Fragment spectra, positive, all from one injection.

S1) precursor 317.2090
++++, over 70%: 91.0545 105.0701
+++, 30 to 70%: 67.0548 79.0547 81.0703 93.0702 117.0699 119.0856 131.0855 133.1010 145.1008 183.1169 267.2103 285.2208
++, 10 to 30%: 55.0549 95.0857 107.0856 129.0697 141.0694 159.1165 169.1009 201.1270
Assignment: Tentative composition C20H29O3+. Estimated probability 0.81. It comes off at 469 s.
Assigned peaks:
- m/z 201.1270 C14H17O+
- m/z 183.1169 C14H15+
- m/z 169.1009 C13H13+
- m/z 159.1165 C12H15+
- m/z 145.1008 C11H13+
- m/z 141.0694 C11H9+
- m/z 133.1010 C10H13+
- m/z 131.0855 C10H11+
- m/z 129.0697 C10H9+
- m/z 119.0856 C9H11+
- m/z 117.0699 C9H9+
- m/z 107.0856 C8H11+
- m/z 105.0701 C8H9+
- m/z 95.0857 C7H11+
- m/z 93.0702 C7H9+
- m/z 91.0545 C7H7+
- m/z 81.0703 C6H9+
- m/z 79.0547 C6H7+
- m/z 67.0548 C5H7+
- m/z 55.0549 C4H7+

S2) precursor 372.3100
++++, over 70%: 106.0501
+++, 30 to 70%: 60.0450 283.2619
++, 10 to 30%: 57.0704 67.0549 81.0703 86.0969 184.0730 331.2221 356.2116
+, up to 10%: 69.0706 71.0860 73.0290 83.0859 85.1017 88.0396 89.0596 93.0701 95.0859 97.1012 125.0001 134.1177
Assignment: Composition C21H42NO4+; not identified further. Likely class: Carboxylic acids and derivatives. Estimated probability 1.00. It comes off at 478 s.
Assigned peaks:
- m/z 283.2619 C18H35O2+ loss of C3H7NO2
- m/z 134.1177 C6H16NO2+
- m/z 106.0501 C3H8NO3+
- m/z 97.1012 C7H13+
- m/z 95.0859 C7H11+
- m/z 93.0701 C7H9+
- m/z 88.0396 C3H6NO2+
- m/z 86.0969 C5H12N+
- m/z 85.1017 C6H13+
- m/z 83.0859 C6H11+
- m/z 81.0703 C6H9+
- m/z 73.0290 C3H5O2+
- m/z 71.0860 C5H11+
- m/z 69.0706 C5H9+
- m/z 67.0549 C5H7+
- m/z 60.0450 C2H6NO+
- m/z 57.0704 C4H9+

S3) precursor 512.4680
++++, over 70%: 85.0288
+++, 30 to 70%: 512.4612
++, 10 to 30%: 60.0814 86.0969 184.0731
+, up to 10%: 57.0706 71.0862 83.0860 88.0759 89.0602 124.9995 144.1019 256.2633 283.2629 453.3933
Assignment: acylcarnitine; CAR 24:0; C31H61NO4; [M+H]+. It comes off at 507 s.
Assigned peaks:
- m/z 283.2629 C18H35O2+
- m/z 256.2633 C16H34NO+
- m/z 144.1019 C7H14NO2+
- m/z 86.0969 C5H12N+
- m/z 85.0288 C4H5O2+
- m/z 71.0862 C5H11+
- m/z 60.0814 C3H10N+
- m/z 57.0706 C4H9+

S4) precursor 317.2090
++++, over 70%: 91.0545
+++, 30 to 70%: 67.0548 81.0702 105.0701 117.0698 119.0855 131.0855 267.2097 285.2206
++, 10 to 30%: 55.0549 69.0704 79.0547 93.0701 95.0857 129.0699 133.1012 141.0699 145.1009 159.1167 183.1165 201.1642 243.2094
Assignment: Tentative composition C20H29O3+. Estimated probability 0.81. It comes off at 472 s.
Assigned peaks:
- m/z 243.2094 C18H27+ loss of C2H2O3
- m/z 201.1642 C15H21+
- m/z 183.1165 C14H15+
- m/z 159.1167 C12H15+
- m/z 145.1009 C11H13+
- m/z 141.0699 C11H9+
- m/z 133.1012 C10H13+
- m/z 131.0855 C10H11+
- m/z 129.0699 C10H9+
- m/z 119.0855 C9H11+
- m/z 117.0698 C9H9+
- m/z 105.0701 C8H9+
- m/z 95.0857 C7H11+
- m/z 93.0701 C7H9+
- m/z 91.0545 C7H7+
- m/z 81.0702 C6H9+
- m/z 79.0547 C6H7+
- m/z 69.0704 C5H9+
- m/z 67.0548 C5H7+
- m/z 55.0549 C4H7+

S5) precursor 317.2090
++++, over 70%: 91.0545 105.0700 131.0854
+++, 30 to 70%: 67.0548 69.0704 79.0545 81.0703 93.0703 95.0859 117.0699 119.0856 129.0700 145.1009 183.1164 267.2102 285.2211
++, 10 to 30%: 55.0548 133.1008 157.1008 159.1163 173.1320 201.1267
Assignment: Tentative composition C20H29O3+. Estimated probability 0.81. It comes off at 468 s.
Assigned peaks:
- m/z 201.1267 C14H17O+
- m/z 183.1164 C14H15+
- m/z 173.1320 C13H17+
- m/z 159.1163 C12H15+
- m/z 157.1008 C12H13+
- m/z 145.1009 C11H13+
- m/z 133.1008 C10H13+
- m/z 131.0854 C10H11+
- m/z 129.0700 C10H9+
- m/z 119.0856 C9H11+
- m/z 117.0699 C9H9+
- m/z 105.0700 C8H9+
- m/z 95.0859 C7H11+
- m/z 93.0703 C7H9+
- m/z 91.0545 C7H7+
- m/z 81.0703 C6H9+
- m/z 79.0545 C6H7+
- m/z 69.0704 C5H9+
- m/z 67.0548 C5H7+
- m/z 55.0548 C4H7+

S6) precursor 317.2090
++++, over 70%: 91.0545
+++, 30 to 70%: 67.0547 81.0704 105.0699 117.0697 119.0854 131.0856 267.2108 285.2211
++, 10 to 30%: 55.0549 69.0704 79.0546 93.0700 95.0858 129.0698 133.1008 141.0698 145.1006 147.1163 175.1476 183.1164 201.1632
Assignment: Tentative composition C20H29O3+. Estimated probability 0.81. It comes off at 473 s.
Assigned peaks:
- m/z 201.1632 C15H21+
- m/z 183.1164 C14H15+
- m/z 175.1476 C13H19+
- m/z 147.1163 C11H15+
- m/z 145.1006 C11H13+
- m/z 141.0698 C11H9+
- m/z 133.1008 C10H13+
- m/z 131.0856 C10H11+
- m/z 129.0698 C10H9+
- m/z 119.0854 C9H11+
- m/z 117.0697 C9H9+
- m/z 105.0699 C8H9+
- m/z 95.0858 C7H11+
- m/z 93.0700 C7H9+
- m/z 91.0545 C7H7+
- m/z 81.0704 C6H9+
- m/z 79.0546 C6H7+
- m/z 69.0704 C5H9+
- m/z 67.0547 C5H7+
- m/z 55.0549 C4H7+

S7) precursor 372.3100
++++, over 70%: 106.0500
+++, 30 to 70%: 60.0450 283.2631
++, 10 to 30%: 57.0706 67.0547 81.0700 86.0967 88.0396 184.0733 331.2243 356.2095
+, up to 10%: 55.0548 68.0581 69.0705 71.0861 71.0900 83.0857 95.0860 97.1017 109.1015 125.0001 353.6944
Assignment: [M+H]+ of C21H41NO4. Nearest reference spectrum Ser-C18:0, CCCCCCCCCCCCCCCCCC(=O)NC(CO)C(=O)O; the fit is partial, so an isomer is as likely. Chain, branch and double-bond positions are not determined. It comes off at 477 s.
Assigned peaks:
- m/z 109.1015 C8H13+
- m/z 106.0500 C3H8NO3+
- m/z 95.0860 C7H11+
- m/z 88.0396 C3H6NO2+
- m/z 81.0700 C6H9+
- m/z 71.0861 C5H11+
- m/z 67.0547 C5H7+
- m/z 60.0450 C2H6NO+
- m/z 57.0706 C4H9+

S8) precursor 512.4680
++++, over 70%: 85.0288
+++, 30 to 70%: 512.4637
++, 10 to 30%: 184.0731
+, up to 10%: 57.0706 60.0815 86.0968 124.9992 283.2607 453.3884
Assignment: Composition C31H62NO4+; not identified further. Likely class: Fatty Acyls. Estimated probability 0.99. It comes off at 505 s.
Assigned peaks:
- m/z 512.4637 precursor
- m/z 86.0968 C5H12N+
- m/z 85.0288 C4H5O2+
- m/z 60.0815 C3H10N+
- m/z 57.0706 C4H9+

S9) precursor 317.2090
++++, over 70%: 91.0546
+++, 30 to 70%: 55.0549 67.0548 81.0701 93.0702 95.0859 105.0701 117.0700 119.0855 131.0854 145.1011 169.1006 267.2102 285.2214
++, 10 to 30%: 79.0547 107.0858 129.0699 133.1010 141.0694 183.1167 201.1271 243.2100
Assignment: Tentative composition C20H29O3+. Estimated probability 0.81. It comes off at 465 s.
Assigned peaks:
- m/z 243.2100 C18H27+ loss of C2H2O3
- m/z 201.1271 C14H17O+
- m/z 183.1167 C14H15+
- m/z 169.1006 C13H13+
- m/z 145.1011 C11H13+
- m/z 141.0694 C11H9+
- m/z 133.1010 C10H13+
- m/z 131.0854 C10H11+
- m/z 129.0699 C10H9+
- m/z 119.0855 C9H11+
- m/z 117.0700 C9H9+
- m/z 107.0858 C8H11+
- m/z 105.0701 C8H9+
- m/z 95.0859 C7H11+
- m/z 93.0702 C7H9+
- m/z 91.0546 C7H7+
- m/z 81.0701 C6H9+
- m/z 79.0547 C6H7+
- m/z 67.0548 C5H7+
- m/z 55.0549 C4H7+

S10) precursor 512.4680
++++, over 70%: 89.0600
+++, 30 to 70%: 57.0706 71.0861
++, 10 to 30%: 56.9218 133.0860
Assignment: Composition C31H62NO4+; not identified further. Estimated probability 0.92. It comes off at 574 s.
Assigned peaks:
- m/z 71.0861 C5H11+
- m/z 57.0706 C4H9+

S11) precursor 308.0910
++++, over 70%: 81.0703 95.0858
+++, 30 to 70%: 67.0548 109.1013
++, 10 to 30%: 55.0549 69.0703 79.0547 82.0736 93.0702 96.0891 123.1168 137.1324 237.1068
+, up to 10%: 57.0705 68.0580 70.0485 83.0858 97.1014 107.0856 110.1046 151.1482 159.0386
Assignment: Level 4: C18H14NO4+. It comes off at 492 s.
Assigned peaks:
- m/z 79.0547 C6H7+
- m/z 67.0548 C5H7+
- m/z 55.0549 C4H7+

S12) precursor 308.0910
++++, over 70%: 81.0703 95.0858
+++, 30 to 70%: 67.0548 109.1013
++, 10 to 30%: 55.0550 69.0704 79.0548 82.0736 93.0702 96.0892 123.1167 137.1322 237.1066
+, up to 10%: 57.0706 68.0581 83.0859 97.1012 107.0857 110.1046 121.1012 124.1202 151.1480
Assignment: Formula only (level 4): ion C18H14NO4+; adduct uncertain. It comes off at 491 s.
Assigned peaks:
- m/z 79.0548 C6H7+
- m/z 67.0548 C5H7+
- m/z 55.0550 C4H7+

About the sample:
Mass spectrometer: Q Exactive
Study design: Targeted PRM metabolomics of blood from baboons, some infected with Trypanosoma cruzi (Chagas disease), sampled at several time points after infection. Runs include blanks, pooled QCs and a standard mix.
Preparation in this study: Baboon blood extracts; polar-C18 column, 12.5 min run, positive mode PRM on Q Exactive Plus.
This injection: run type: pooled QC; method: polar-C18, positive PRM, Q Exactive Plus
Data set: Massive UTEP BB Pos PRM 04192019
